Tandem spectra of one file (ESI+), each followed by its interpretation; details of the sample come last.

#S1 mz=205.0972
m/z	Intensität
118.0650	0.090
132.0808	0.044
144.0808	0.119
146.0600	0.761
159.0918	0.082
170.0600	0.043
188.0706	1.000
Level 2: Tryptophan | C11H12N2O2 | [M+H]+ | NC(Cc1c[nH]c2ccccc12)C(=O)O Alternative with the same formula: O=C(O)CNCc1c[nH]c2ccccc12. (Organoheterocyclic compounds > Indoles and derivatives). Retention time: 1.2 min.
Fragment ions: 188.0706: C11H10NO2+ (NH3 lost); 170.0600: C11H8NO+ (H2O + NH3 lost); 159.0918: C10H11N2+ (CH2O2 lost); 146.0600: C9H8NO+ (C2H5NO lost); 144.0808: C10H10N+ (CH3NO2 lost); 132.0808: C9H10N+ (C2H3NO2 lost); 118.0650: C8H8N+ (C3H5NO2 lost)

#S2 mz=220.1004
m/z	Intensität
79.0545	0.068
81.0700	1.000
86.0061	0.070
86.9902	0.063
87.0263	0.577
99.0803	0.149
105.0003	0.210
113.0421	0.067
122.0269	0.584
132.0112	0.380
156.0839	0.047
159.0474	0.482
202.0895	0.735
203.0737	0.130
Ion C9H18NO3S+, likely [M+H]+ of C9H17NO3S; structure open. Likely class: Carboxylic acids and derivatives. Retention time: 1.3 min.
Fragment ions: 203.0737: C9H15O3S+ (NH3 lost); 202.0895: C9H16NO2S+ (H2O lost); 159.0474: C7H11O2S+ (C2H7NO lost); 156.0839: C8H14NS+ (CH2O2 + H2O lost); 132.0112: C4H6NO2S+ (C5H12O lost); 122.0269: C3H8NO2S+ (C6H10O lost); 113.0421: C6H9S+; 105.0003: C3H5O2S+; 99.0803: C6H11O+; 87.0263: C4H7S+; 86.9902: C3H3OS+; 86.0061: C3H4NS+; 81.0700: C6H9+; 79.0545: C6H7+

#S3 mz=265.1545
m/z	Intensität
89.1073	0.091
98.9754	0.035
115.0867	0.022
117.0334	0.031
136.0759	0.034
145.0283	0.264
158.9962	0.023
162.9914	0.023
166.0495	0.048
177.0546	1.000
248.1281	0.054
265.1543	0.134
Best structure, with high confidence: Feruloylputrescine, COc1cc(C=CC(=O)NCCCCN)ccc1O (C14H20N2O3, [M+H]+). Likely class: Cinnamic acids and derivatives. Retention time: 1.3 min.
Fragment ions: 265.1543: precursor; 248.1281: C14H18NO3+ (NH3 lost); 177.0546: C10H9O3+ feruloyl acylium; 166.0495: C8H8NO3+ (C6H13N lost); 145.0283: C9H5O2+; 89.1073: C4H13N2+ (piece *NCCCCN)
Possible structures for C14H20N2O3 [M+H]+ (probability): Feruloylputrescine, COc1cc(C=CC(=O)NCCCCN)ccc1O (0.98); something else (0.02)

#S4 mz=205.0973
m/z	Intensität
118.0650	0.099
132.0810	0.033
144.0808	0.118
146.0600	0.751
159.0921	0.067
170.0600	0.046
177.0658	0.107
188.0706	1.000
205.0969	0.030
Tryptophan, C11H12N2O2, [M+H]+, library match (level 2). SMILES NC(Cc1c[nH]c2ccccc12)C(=O)O Could also be O=C(O)CNCc1c[nH]c2ccccc12. Belongs to Organoheterocyclic compounds > Indoles and derivatives. Retention time: 1.3 min.
Fragment ions: 205.0969: precursor; 188.0706: C11H10NO2+ (NH3 lost); 170.0600: C11H8NO+ (H2O + NH3 lost); 159.0921: C10H11N2+ (CH2O2 lost); 146.0600: C9H8NO+ (C2H5NO lost); 144.0808: C10H10N+ (CH3NO2 lost); 132.0810: C9H10N+ (C2H3NO2 lost); 118.0650: C8H8N+ (C3H5NO2 lost)

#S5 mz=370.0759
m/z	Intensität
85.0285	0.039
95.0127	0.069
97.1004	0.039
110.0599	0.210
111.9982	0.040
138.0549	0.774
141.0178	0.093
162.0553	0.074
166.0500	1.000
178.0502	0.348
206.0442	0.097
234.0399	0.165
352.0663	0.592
The ion is C15H16NO10+. Retention time: 1.4 min.
Fragment ions: 352.0663: C15H14NO9+ (H2O lost); 234.0399: C11H8NO5+; 206.0442: C10H8NO4+; 178.0502: C9H8NO3+; 166.0500: C8H8NO3+; 162.0553: C9H8NO2+; 141.0178: C6H5O4+; 138.0549: C7H8NO2+; 110.0599: C6H8NO+; 95.0127: C5H3O2+

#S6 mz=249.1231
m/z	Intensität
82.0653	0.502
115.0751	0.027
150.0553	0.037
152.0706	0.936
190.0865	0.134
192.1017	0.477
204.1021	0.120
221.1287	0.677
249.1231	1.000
Ion C13H17N2O3+, likely [M+H]+ of C13H16N2O3; structure open. Retention time: 1.4 min.
Fragment ions: 249.1231: precursor; 221.1287: C12H17N2O2+ (CO lost); 204.1021: C12H14NO2+ (CH3NO lost); 192.1017: C11H14NO2+ (C2H3NO lost); 190.0865: C11H12NO2+ (C2H5NO lost); 152.0706: C8H10NO2+ (C5H7NO lost); 82.0653: C5H8N+

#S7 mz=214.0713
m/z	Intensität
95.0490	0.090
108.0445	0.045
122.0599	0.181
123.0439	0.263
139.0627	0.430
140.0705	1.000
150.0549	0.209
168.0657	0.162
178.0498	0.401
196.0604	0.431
Ion C9H12NO5+, likely [M+H]+ of C9H11NO5; structure open. Retention time: 1.4 min.
Fragment ions: 196.0604: C9H10NO4+ (H2O lost); 178.0498: C9H8NO3+ (2 H2O lost); 168.0657: C8H10NO3+ (CH2O2 lost); 150.0549: C8H8NO2+ (CH2O2 + H2O lost); 140.0705: C7H10NO2+ (C2H2O3 lost); 139.0627: C7H9NO2+•; 123.0439: C7H7O2+ (C2H5NO3 lost); 122.0599: C7H8NO+ (C2H4O4 lost); 108.0445: C6H6NO+; 95.0490: C6H7O+

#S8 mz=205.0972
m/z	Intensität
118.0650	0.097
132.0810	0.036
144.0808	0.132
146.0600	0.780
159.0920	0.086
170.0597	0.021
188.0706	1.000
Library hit: Tryptophan; C11H12N2O2; [M+H]+; NC(Cc1c[nH]c2ccccc12)C(=O)O. Alternative with the same formula: O=C(O)CNCc1c[nH]c2ccccc12. (Organoheterocyclic compounds > Indoles and derivatives). Retention time: 1.4 min.
Fragment ions: 188.0706: C11H10NO2+ (NH3 lost); 170.0597: C11H8NO+ (H2O + NH3 lost); 159.0920: C10H11N2+ (CH2O2 lost); 146.0600: C9H8NO+ (C2H5NO lost); 144.0808: C10H10N+ (CH3NO2 lost); 132.0810: C9H10N+ (C2H3NO2 lost); 118.0650: C8H8N+ (C3H5NO2 lost)

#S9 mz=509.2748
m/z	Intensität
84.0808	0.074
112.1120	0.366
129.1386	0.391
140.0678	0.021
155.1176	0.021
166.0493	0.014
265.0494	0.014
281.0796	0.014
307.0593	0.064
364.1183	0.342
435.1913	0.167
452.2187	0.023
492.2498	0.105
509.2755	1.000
Ion C28H37N4O5+, likely [M+H]+ of C28H36N4O5; structure open. Retention time: 1.4 min.
Fragment ions: 509.2755: precursor; 492.2498: C28H34N3O5+ (NH3 lost); 452.2187: C25H30N3O5+ (C3H7N lost); 435.1913: C25H27N2O5+ (C3H10N2 lost); 364.1183: C21H18NO5+; 307.0593: C18H11O5+; 155.1176: C8H15N2O+; 129.1386: C7H17N2+; 112.1120: C7H14N+; 84.0808: C5H10N+

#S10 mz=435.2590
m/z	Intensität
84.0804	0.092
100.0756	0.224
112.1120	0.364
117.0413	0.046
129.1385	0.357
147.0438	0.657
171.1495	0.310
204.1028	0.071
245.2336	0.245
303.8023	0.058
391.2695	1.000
Ion C22H35N4O5+, likely [M+H]+ of C22H34N4O5; structure open. Likely class: Cinnamic acids and derivatives. Retention time: 1.4 min.
Fragment ions: 391.2695: C21H35N4O3+ (CO2 lost); 245.2336: C12H29N4O+; 204.1028: C12H14NO2+; 171.1495: C9H19N2O+; 147.0438: C9H7O2+; 129.1385: C7H17N2+; 112.1120: C7H14N+; 100.0756: C5H10NO+; 84.0804: C5H10N+
Possible structures for C22H34N4O5 [M+H]+ (probability): NCCCN(CCCCNCCCNC(=O)CC(=O)O)C(=O)C=Cc1ccc(O)cc1 (in silico) (0.09); O=C(O)CC(=O)NCCCNCCCCNCCCNC(=O)C=Cc1ccc(O)cc1 (in silico) (0.05); something else (0.86)

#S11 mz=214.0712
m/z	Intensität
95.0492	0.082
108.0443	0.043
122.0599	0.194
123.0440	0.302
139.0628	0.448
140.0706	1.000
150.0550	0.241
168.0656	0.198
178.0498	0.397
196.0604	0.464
Ion C9H12NO5+, likely [M+H]+ of C9H11NO5; structure open. Retention time: 1.5 min.
Fragment ions: 196.0604: C9H10NO4+ (H2O lost); 178.0498: C9H8NO3+ (2 H2O lost); 168.0656: C8H10NO3+ (CH2O2 lost); 150.0550: C8H8NO2+ (CH2O2 + H2O lost); 140.0706: C7H10NO2+ (C2H2O3 lost); 139.0628: C7H9NO2+•; 123.0440: C7H7O2+ (C2H5NO3 lost); 122.0599: C7H8NO+ (C2H4O4 lost); 108.0443: C6H6NO+; 95.0492: C6H7O+

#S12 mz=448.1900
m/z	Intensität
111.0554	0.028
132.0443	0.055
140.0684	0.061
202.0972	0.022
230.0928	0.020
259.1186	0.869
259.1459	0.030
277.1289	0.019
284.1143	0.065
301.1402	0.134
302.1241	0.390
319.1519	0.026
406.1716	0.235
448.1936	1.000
Unassigned. Retention time: 1.7 min.

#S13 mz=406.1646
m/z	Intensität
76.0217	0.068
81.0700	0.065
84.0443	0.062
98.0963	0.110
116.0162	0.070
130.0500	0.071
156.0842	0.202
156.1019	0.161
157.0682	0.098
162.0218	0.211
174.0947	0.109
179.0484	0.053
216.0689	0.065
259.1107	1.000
Ion C16H28N3O7S+, likely [M+H]+ of C16H27N3O7S; structure open. Likely class: Carboxylic acids and derivatives. Retention time: 1.8 min.
Fragment ions: 259.1107: C11H19N2O3S+; 216.0689: C9H14NO3S+; 174.0947: C8H16NOS+; 162.0218: C5H8NO3S+; 157.0682: C8H13OS+; 156.1019: C8H14NO2+; 156.0842: C8H14NS+; 130.0500: C5H8NO3+; 116.0162: C4H6NOS+; 98.0963: C6H12N+; 84.0443: C4H6NO+; 81.0700: C6H9+; 76.0217: C2H6NS+
Possible structures for C16H27N3O7S [M+H]+ (probability): CCCC(CC=O)SCC(NC(=O)CCC(N)C(=O)O)C(=O)NCC(=O)O (0.37); something else (0.63)

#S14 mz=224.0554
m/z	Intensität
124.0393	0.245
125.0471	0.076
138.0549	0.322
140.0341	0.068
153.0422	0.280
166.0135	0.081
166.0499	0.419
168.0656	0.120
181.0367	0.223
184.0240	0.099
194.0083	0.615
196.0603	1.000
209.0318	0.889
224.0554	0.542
Best ion formula, uncertain: C10H10NO5+. Retention time: 1.8 min.
Fragment ions: 224.0554: precursor; 209.0318: C9H7NO5+•; 196.0603: C9H10NO4+ (CO lost); 184.0240: C7H6NO5+ (C3H4 lost); 181.0367: C8H7NO4+•; 168.0656: C8H10NO3+ (C2O2 lost); 166.0499: C8H8NO3+ (C2H2O2 lost); 166.0135: C7H4NO4+ (C3H6O lost); 153.0422: C7H7NO3+•; 140.0341: C6H6NO3+ (C4H4O2 lost); 138.0549: C7H8NO2+ (C3H2O3 lost); 124.0393: C6H6NO2+

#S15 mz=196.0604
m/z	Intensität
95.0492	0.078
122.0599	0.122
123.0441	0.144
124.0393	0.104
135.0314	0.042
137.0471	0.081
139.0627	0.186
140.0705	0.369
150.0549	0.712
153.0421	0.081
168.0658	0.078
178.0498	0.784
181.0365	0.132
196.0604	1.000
The ion is C9H10NO4+. Retention time: 1.8 min.
Fragment ions: 196.0604: precursor; 181.0365: C8H7NO4+•; 178.0498: C9H8NO3+ (H2O lost); 168.0658: C8H10NO3+ (CO lost); 153.0421: C7H7NO3+•; 150.0549: C8H8NO2+ (CH2O2 lost); 140.0705: C7H10NO2+ (C2O2 lost); 139.0627: C7H9NO2+•; 137.0471: C7H7NO2+•; 124.0393: C6H6NO2+ (C3H4O2 lost); 123.0441: C7H7O2+ (C2H3NO2 lost); 122.0599: C7H8NO+ (C2H2O3 lost); 95.0492: C6H7O+

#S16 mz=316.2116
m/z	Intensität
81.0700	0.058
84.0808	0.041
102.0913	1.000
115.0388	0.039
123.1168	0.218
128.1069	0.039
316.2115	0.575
Ion C16H30NO5+, likely [M+H]+ of C16H29NO5; structure open. Likely class: Fatty Acyls. Retention time: 1.8 min.
Fragment ions: 316.2115: precursor; 123.1168: C9H15+; 102.0913: C5H12NO+; 84.0808: C5H10N+; 81.0700: C6H9+
Possible structures for C16H29NO5 [M+H]+ (probability): COC(=O)CCC(=O)OCCN1C(C)(C)CC(O)CC1(C)C (0.11); CC1(C)CC(OC(=O)CCCC(=O)O)CC(C)(C)N1CCO (in silico) (0.03); COC(=O)CCC(=O)OC1CC(C)(C)N(CCO)C(C)(C)C1 (in silico) (0.03); something else (0.83)

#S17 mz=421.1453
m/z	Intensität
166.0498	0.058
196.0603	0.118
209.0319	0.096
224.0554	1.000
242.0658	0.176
Ion C16H25N2O11+, likely [M+NH4]+ of C16H21NO11; structure open. Retention time: 1.8 min.
Fragment ions: 242.0658: C10H12NO6+; 224.0554: C10H10NO5+; 196.0603: C9H10NO4+; 166.0498: C8H8NO3+
Possible structures for C16H21NO11 [M+NH4]+ (probability): COc1ccc2c(c1OC)OC(OC1OC(CO)C(O)C(O)C1O)C(=O)N2O (0.30); something else (0.70)

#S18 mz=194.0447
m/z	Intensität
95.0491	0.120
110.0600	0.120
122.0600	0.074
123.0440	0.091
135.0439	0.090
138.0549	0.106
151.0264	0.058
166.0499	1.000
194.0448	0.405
The ion is C9H8NO4+. May be an in-source fragment. Retention time: 1.8 min.
Fragment ions: 194.0448: precursor; 166.0499: C8H8NO3+ (CO lost); 138.0549: C7H8NO2+ (C2O2 lost); 135.0439: C8H7O2+ (CHNO2 lost); 123.0440: C7H7O2+ (C2HNO2 lost); 122.0600: C7H8NO+ (C2O3 lost); 110.0600: C6H8NO+ (C3O3 lost); 95.0491: C6H7O+ (C3HNO3 lost)

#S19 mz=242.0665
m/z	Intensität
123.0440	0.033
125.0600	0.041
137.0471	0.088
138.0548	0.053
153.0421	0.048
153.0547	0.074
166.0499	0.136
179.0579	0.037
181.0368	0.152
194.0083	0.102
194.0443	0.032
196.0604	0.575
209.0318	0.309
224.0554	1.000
Best ion formula, uncertain: C10H12NO6+. Retention time: 1.8 min.
Fragment ions: 224.0554: C10H10NO5+ (H2O lost); 209.0318: C9H7NO5+•; 196.0604: C9H10NO4+ (CH2O2 lost); 181.0368: C8H7NO4+•; 166.0499: C8H8NO3+ (C2H4O3 lost); 153.0547: C8H9O3+ (C2H3NO3 lost); 138.0548: C7H8NO2+; 125.0600: C7H9O2+

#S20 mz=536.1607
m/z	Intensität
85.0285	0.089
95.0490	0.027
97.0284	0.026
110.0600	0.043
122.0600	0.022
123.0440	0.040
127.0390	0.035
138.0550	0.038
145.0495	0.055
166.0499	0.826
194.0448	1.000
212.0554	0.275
The ion is C21H30NO15+. Likely class: Benzoxazines. Retention time: 1.9 min.
Fragment ions: 212.0554: C9H10NO5+; 194.0448: C9H8NO4+; 166.0499: C8H8NO3+; 145.0495: C6H9O4+; 110.0600: C6H8NO+; 85.0285: C4H5O2+

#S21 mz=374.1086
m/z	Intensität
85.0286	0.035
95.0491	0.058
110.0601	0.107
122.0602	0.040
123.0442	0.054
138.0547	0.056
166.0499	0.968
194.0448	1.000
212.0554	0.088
[M+H]+ of C15H19NO10. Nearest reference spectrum DIMBOA + O-Hex, C1(OC2OC(CO)C(O)C(O)C2O)Oc2cc(OC)ccc2N(O)C1=O; the fit is partial, so an isomer is as likely. Class: Organooxygen compounds. Retention time: 1.9 min.
Fragment ions: 212.0554: C9H10NO5+; 194.0448: C9H8NO4+; 166.0499: C8H8NO3+; 138.0547: C7H8NO2+; 122.0602: C7H8NO+; 110.0601: C6H8NO+; 95.0491: C6H7O+; 85.0286: C4H5O2+

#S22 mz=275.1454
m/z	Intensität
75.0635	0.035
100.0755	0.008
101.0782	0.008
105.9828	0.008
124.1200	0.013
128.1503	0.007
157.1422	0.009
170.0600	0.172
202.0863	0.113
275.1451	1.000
Not annotated. Retention time: 1.9 min.

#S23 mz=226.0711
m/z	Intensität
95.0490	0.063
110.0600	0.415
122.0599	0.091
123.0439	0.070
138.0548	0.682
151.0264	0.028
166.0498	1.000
The ion is C10H12NO5+. Retention time: 1.9 min.
Fragment ions: 166.0498: C8H8NO3+ (C2H4O2 lost); 138.0548: C7H8NO2+ (C3H4O3 lost); 123.0439: C7H7O2+; 122.0599: C7H8NO+; 110.0600: C6H8NO+; 95.0490: C6H7O+

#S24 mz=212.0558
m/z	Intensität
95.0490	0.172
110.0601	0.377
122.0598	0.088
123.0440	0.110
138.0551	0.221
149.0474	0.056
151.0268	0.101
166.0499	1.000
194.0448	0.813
The ion is C9H10NO5+. Likely class: Benzoxazines. Retention time: 1.9 min.
Fragment ions: 194.0448: C9H8NO4+ (H2O lost); 166.0499: C8H8NO3+ (CH2O2 lost); 151.0268: C7H5NO3+•; 138.0551: C7H8NO2+ (C2H2O3 lost); 123.0440: C7H7O2+ (C2H3NO3 lost); 122.0598: C7H8NO+ (C2H2O4 lost); 110.0601: C6H8NO+; 95.0490: C6H7O+

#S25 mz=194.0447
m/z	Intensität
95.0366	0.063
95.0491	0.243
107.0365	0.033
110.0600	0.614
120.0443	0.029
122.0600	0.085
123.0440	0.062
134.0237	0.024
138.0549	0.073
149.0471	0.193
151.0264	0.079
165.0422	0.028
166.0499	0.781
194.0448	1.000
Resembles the [M+H]+ spectrum of Coixol (COc1ccc2[nH]c(=O)oc2c1, m/z 166.0499); the precursor differs by +CO. That gives C9H7NO4 ([M+H]+). The scaffold is a hypothesis. Retention time: 2.0 min.
Fragment ions: 194.0448: precursor; 166.0499: C8H8NO3+ (CO lost); 151.0264: C7H5NO3+•; 138.0549: C7H8NO2+ (C2O2 lost); 134.0237: C7H4NO2+ (C2H4O2 lost); 123.0440: C7H7O2+ (C2HNO2 lost); 122.0600: C7H8NO+ (C2O3 lost); 110.0600: C6H8NO+ (C3O3 lost); 95.0491: C6H7O+ (C3HNO3 lost)

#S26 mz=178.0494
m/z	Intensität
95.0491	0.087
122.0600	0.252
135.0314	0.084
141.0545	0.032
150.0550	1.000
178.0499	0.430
The ion is C9H8NO3+. May be an in-source fragment. Retention time: 2.0 min.
Fragment ions: 178.0499: precursor; 150.0550: C8H8NO2+ (CO lost); 122.0600: C7H8NO+ (C2O2 lost); 95.0491: C6H7O+ (C3HNO2 lost)

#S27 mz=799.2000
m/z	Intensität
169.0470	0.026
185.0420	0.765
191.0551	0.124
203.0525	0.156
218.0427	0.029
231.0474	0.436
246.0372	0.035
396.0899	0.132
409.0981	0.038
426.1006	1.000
Unknown. Retention time: 2.0 min.

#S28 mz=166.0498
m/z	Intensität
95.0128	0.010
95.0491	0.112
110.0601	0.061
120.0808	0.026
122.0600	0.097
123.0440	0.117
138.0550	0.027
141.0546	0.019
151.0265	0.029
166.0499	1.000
[M+H]+ of C8H7NO3. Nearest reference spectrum Coixol, COc1ccc2[nH]c(=O)oc2c1; the fit is partial, so an isomer is as likely. (Organoheterocyclic compounds > Benzoxazoles) Possibly an in-source product of S25. Retention time: 2.0 min.
Fragment ions: 166.0499: precursor; 151.0265: C7H5NO3+•; 138.0550: C7H8NO2+ (CO lost); 123.0440: C7H7O2+ (HNCO lost); 122.0600: C7H8NO+ (CO2 lost); 110.0601: C6H8NO+ (C2O2 lost); 95.0491: C6H7O+ (C2HNO2 lost)

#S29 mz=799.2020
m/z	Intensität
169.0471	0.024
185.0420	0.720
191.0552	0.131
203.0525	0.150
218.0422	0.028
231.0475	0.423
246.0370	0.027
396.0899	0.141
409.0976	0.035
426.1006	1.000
No confident match or formula. Retention time: 2.1 min.

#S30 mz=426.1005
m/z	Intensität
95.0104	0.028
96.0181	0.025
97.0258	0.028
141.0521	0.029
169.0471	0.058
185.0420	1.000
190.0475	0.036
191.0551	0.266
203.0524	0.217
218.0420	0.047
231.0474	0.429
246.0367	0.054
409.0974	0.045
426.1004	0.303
Ion C16H21NNaO11+, likely [M+Na]+ of C16H21NO11; structure open. Likely class: Organooxygen compounds. Retention time: 2.1 min.
Fragment ions: 426.1004: precursor; 246.0367: C10H9NNaO5+; 231.0474: C7H12NaO7+; 218.0420: C9H9NNaO4+; 203.0524: C6H12NaO6+; 191.0551: C7H11O6+; 185.0420: C6H10NaO5+; 169.0471: C6H10NaO4+
Possible structures for C16H21NO11 [M+Na]+ (probability): COc1ccc2c(c1OC)OC(OC1OC(CO)C(O)C(O)C1O)C(=O)N2O (0.46); COc1ccc2c(c1)OC(O)(C1(O)C(O)OC(CO)C(O)C1O)C(=O)N2OC (0.05); COc1cc2c(cc1OC)N(O)C(=O)C(OC1OC(CO)C(O)C(O)C1O)O2 (in silico) (0.04); COc1c(CO)ccc2c1OC(OC1OC(CO)C(O)C(O)C1O)C(=O)N2O (0.04); something else (0.41)

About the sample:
Species: Zea mays, Bacillus subtilis
MS platform: Q-Exactive
Preparation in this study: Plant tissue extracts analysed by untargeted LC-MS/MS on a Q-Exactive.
Time: time point T4
Material: root
Study: Corn Time Laps II
Accession: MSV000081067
